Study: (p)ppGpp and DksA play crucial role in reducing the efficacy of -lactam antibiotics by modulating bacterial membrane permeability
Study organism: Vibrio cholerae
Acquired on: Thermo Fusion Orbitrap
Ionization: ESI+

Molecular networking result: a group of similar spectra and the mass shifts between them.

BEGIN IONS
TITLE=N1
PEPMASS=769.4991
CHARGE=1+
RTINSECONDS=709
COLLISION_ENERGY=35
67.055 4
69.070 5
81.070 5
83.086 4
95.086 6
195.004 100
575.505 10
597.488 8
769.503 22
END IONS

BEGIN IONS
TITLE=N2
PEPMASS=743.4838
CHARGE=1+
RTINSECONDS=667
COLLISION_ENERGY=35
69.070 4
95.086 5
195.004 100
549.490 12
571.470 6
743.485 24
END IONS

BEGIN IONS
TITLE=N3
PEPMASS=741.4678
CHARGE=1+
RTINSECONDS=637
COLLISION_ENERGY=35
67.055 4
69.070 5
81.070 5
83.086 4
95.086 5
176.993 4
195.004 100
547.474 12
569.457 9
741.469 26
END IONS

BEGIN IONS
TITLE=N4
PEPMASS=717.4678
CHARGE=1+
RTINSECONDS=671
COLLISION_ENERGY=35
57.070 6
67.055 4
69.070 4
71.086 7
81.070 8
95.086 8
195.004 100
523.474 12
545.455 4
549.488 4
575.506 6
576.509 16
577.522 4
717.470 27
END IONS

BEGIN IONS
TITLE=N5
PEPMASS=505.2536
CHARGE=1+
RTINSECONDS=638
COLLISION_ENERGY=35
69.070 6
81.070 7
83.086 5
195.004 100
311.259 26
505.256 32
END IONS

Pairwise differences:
N3 to N1: +28.031, +C2H4
N3 to N2: +2.016, +H2
N5 to N3: +236.214, +C16H28O
N4 to N2: +26.016, +C2H2

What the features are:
N3: C38H71NaO10P+; most likely C38H71O10P as [M+Na]+. No structure assigned. Class: Glycerophospholipids.
N1: C40H75NaO10P+; most likely C40H75O10P as [M+Na]+. No structure assigned. Class: Glycerophospholipids.
N2: C38H73NaO10P+; most likely C38H73O10P as [M+Na]+. No structure assigned. Class: Glycerophospholipids.
N5: C22H43NaO9P+; most likely C22H43O9P as [M+Na]+. No structure assigned. Class: Glycerophospholipids.
N4: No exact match. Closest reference: PG 32:0 ([M+Na]+ 745.4990), shifted by -28.0313 (-C2H4). 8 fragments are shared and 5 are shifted. Ion C36H71NaO10P+, neutral C36H71O10P. Likely change: C2H4 fewer (chain two carbons shorter). Treat the relationship as a lead only.
